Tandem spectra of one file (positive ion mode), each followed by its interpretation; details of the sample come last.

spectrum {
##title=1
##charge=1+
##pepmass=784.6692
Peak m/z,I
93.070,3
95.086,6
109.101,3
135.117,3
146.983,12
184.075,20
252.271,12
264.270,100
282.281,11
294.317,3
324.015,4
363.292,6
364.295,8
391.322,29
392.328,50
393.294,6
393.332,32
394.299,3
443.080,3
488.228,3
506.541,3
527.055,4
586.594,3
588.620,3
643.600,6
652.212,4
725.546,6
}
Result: [M+H]+ of HexCer 18:1;O2/22:0, C46H89NO8 (rule-based lipid annotation). Retention 1421 s.
Annotated peaks: 391.322 = C25H43O3+; 363.292 = C23H39O3+; 282.281 = C18H36NO+; 264.270 = C18H34N+; 95.086 = C7H11+

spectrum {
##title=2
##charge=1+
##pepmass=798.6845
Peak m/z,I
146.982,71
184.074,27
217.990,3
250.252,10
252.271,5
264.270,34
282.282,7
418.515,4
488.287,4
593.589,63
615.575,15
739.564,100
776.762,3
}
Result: Lipid: HexCer 18:1;O2/23:0 (C47H91NO8, [M+H]+). Retention 1452 s.
Annotated peaks: 593.589 = C39H77O3+; 264.270 = C18H34N+

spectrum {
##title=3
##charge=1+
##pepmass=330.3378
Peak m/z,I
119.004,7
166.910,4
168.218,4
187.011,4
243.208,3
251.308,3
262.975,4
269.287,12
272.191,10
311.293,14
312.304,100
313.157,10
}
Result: Ion formula C20H44NO2+; adduct and structure open. (p = 0.94). Retention 1428 s.
Possible structures for C20H40O2 [M+NH4]+ (probability): eicosanoate, CCCCCCCCCCCCCCCCCCCC(=O)O (0.30); ethyl stearate, CCCCCCCCCCCCCCCCCC(=O)OCC (0.08); Decyl decanoate, CCCCCCCCCCOC(=O)CCCCCCCCC (0.03); something else (0.59)

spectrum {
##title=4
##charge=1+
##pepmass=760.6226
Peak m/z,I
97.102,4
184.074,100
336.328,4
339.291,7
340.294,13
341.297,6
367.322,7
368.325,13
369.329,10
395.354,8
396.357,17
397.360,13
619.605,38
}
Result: Ion formula C43H87NO7P+; adduct and structure open. Likely class: Glycerophospholipids. (p = 0.98). Retention 1454 s.
Annotated peaks: 619.605 = C41H79O3+; 395.354 = C25H47O3+; 367.322 = C23H43O3+; 339.291 = C21H39O3+; 336.328 = C22H42NO+; 184.074 = C5H15NO4P+

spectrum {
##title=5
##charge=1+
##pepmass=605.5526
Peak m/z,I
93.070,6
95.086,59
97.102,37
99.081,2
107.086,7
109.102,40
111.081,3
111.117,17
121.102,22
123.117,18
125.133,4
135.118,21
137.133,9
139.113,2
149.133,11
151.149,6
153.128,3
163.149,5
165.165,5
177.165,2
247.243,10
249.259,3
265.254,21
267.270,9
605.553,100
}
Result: C39H73O4+; most likely C39H74O5 as [M+H-H2O]+. No structure assigned. Likely class: Glycerolipids. (p = 0.95). Retention 1466 s.
Annotated peaks: 605.553 = C39H73O4+ precursor; 267.270 = C18H35O+; 265.254 = C18H33O+; 249.259 = C18H33+; 247.243 = C18H31+; 165.165 = C12H21+; 163.149 = C12H19+; 153.128 = C10H17O+; 151.149 = C11H19+; 149.133 = C11H17+; 137.133 = C10H17+; 135.118 = C10H15+; 125.133 = C9H17+; 123.117 = C9H15+; 121.102 = C9H13+; 111.117 = C8H15+; 111.081 = C7H11O+; 109.102 = C8H13+; 107.086 = C8H11+; 99.081 = C6H11O+; 97.102 = C7H13+; 95.086 = C7H11+; 93.070 = C7H9+

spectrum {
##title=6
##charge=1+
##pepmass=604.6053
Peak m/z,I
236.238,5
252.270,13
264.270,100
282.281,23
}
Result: Head-group and chain ions give ceramide: Cer 18:1;O2/22:0, C40H79NO3, [M+H-H2O]+. Double-bond positions are not determined. Retention 1423 s.
Annotated peaks: 282.281 = C18H36NO+; 264.270 = C18H34N+; 252.270 = C17H34N+; 236.238 = C16H30N+

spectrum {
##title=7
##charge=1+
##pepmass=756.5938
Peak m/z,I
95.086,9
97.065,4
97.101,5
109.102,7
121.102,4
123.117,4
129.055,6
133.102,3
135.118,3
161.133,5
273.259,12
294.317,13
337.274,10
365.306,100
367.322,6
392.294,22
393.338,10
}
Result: Ion formula C43H83NO7P+; adduct and structure open. Likely class: Glycerophospholipids. (p = 1.00). Retention 1416 s.
Annotated peaks: 393.338 = C25H45O3+; 392.294 = C20H43NO4P+; 367.322 = C23H43O3+; 365.306 = C23H41O3+; 337.274 = C21H37O3+; 294.317 = C20H40N+; 273.259 = C20H33+; 161.133 = C12H17+; 129.055 = C6H9O3+; 109.102 = C8H13+; 97.101 = C7H13+; 97.065 = C6H9O+; 95.086 = C7H11+

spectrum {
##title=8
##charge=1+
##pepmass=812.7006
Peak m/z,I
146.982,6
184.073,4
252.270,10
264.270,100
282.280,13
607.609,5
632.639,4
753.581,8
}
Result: HexCer 18:1;O2/24:0, C48H93NO8, [M+H]+; hexosylceramide by its class-specific fragments. Double-bond positions are not determined. Retention 1474 s.
Annotated peaks: 632.639 = C42H82NO2+; 282.280 = C18H36NO+; 264.270 = C18H34N+; 252.270 = C17H34N+

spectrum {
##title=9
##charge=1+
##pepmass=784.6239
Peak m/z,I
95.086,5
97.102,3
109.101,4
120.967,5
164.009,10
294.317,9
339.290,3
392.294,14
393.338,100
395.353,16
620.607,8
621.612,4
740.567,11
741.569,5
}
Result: C45H87NO7P+; most likely C45H86NO7P as [M+H]+. No structure assigned. Likely class: Glycerophospholipids. (p = 0.99). Retention 1456 s.
Annotated peaks: 395.353 = C25H47O3+; 393.338 = C25H45O3+; 392.294 = C20H43NO4P+; 294.317 = C20H40N+; 95.086 = C7H11+

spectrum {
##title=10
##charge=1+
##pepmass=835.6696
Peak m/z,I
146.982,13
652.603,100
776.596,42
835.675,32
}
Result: Lipid SM 42:2;O2 (C47H93N2O6P, [M+Na]+); chains and positions are not fixed. (p = 0.95). Retention 1420 s.
Annotated peaks: 835.675 = C47H93N2NaO6P+ precursor; 776.596 = C44H84NNaO6P+ (loss of C3H9N); 146.982 = C2H5NaO4P+

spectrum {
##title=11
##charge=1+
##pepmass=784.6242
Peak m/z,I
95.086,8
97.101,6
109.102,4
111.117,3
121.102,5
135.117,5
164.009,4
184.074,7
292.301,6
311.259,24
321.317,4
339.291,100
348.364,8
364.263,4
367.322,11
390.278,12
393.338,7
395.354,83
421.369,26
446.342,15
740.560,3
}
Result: Lipid PE O-40:3 (C45H86NO7P, [M+H]+); chains and positions are not fixed. (p = 0.98). Retention 1447 s.
Annotated peaks: 446.342 = C24H49NO4P+; 421.369 = C27H49O3+; 395.354 = C25H47O3+; 393.338 = C25H45O3+; 390.278 = C20H41NO4P+; 367.322 = C23H43O3+; 348.364 = C24H46N+; 339.291 = C21H39O3+; 311.259 = C19H35O3+; 292.301 = C20H38N+; 184.074 = C5H15NO4P+; 135.117 = C10H15+; 121.102 = C9H13+; 109.102 = C8H13+; 97.101 = C7H13+; 95.086 = C7H11+

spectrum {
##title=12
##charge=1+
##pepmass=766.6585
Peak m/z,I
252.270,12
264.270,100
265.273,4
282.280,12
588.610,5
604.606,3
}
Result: C46H88NO7+; most likely C46H89NO8 as [M+H-H2O]+. No structure assigned. Likely class: Sphingolipids. (p = 0.99). Retention 1422 s.
Annotated peaks: 588.610 = C40H78NO+; 282.280 = C18H36NO+; 264.270 = C18H34N+; 252.270 = C17H34N+

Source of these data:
Species: Homo sapiens
Acquired on: LTQ Orbitrap Velos
Treatment: viral protein NSP13 plasmid
Material: cells
Strain: HEK293T
Time: 48 h
Study: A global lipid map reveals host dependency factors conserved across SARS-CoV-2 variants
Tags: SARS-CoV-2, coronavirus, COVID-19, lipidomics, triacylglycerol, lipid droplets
